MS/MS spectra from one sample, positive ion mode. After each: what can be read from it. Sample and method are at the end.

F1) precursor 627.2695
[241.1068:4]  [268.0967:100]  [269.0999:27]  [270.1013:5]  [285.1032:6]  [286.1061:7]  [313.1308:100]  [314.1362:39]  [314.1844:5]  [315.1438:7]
Fragments: 315.1438 C15H23O7+, 286.1061 C16H16NO4+, 285.1032 C19H13N2O+, 268.0967 C16H14NO3+. Composition C36H39N2O8+; not identified further. Class: Coumarins and derivatives. Observed at 361 s.
Structure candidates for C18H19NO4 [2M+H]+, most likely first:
- Coumarin 314, CCOC(=O)c1cc2cc3c4c(c2oc1=O)CCCN4CCC3, p=30%
- other, p=70%

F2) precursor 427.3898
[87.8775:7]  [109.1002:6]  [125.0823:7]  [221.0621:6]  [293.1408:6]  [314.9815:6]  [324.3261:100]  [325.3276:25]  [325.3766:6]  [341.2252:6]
Ion C25H51N2O3+, likely [M+H]+ of C25H50N2O3; structure open. Class: Carboxylic acids and derivatives. Observed at 446 s.
Structure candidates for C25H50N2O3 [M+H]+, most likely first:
- carboxymethyl-dimethyl-[3-(octadecanoylamino)propyl]azanium, CCCCCCCCCCCCCCCCCC(=O)NCCC[N+](C)(C)CC(=O)[O-], p=38%
- CC(C)CCCCCCCCCCCCCCC(=O)NCCC[N+](C)(C)CC(=O)[O-], p=7%
- other, p=55%

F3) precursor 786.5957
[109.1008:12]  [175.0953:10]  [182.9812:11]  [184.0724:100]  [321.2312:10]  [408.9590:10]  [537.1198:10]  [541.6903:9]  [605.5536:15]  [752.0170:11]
Fragments: 184.0724 C5H15NO4P+, 109.1008 C8H13+. Level 3: PC 36:2 | C44H84NO8P | [M+H]+. Only the total of carbons and double bonds is known. Observed at 468 s.

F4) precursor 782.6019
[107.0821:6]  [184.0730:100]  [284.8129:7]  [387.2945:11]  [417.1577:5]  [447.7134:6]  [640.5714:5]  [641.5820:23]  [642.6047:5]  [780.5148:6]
The ion is best explained as C45H85NO7P+. Observed at 568 s.

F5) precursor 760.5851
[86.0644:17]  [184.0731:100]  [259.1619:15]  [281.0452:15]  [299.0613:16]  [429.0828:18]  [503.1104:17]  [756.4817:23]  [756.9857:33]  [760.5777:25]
Level 3: PC 34:1 | C42H82NO8P | [M+H]+. Only the total of carbons and double bonds is known. Observed at 634 s.

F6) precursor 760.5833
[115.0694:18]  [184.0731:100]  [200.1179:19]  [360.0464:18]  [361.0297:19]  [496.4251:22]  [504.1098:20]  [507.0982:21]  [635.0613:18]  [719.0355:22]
PC 34:1, C42H82NO8P, [M+H]+; phosphatidylcholine by its class-specific fragments. Observed at 647 s.

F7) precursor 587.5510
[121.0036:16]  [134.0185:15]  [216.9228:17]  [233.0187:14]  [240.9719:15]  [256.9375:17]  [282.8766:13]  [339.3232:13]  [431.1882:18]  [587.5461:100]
No confident match or formula. Observed at 768 s.

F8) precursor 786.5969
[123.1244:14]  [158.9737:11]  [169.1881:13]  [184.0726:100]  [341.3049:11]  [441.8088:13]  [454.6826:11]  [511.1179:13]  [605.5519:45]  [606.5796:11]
Fragment formulas: 606.5796 C39H76NO3+, 605.5519 C39H73O4+, 341.3049 C21H41O3+, 184.0726 C5H15NO4P+. PC 36:2, C44H84NO8P, [M+H]+; phosphatidylcholine by its class-specific fragments. Sum composition; the individual chains are not resolved. Observed at 799 s.

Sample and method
Instrument: maXis
Study design: Untargeted metabolomics of duodenum tissue from germ-free and specific-pathogen-free mice to see how the gut microbiota shapes the small-intestine metabolome, including bile acids. Several animals per group, with QC mixes and blanks.
Run type: pooled QC
Method: C18 reverse phase, ESI positive, maXis impact HD
Dataset: GF vs. SPF Mouse Duodenum
Tags: duodenum, bile acid, mice
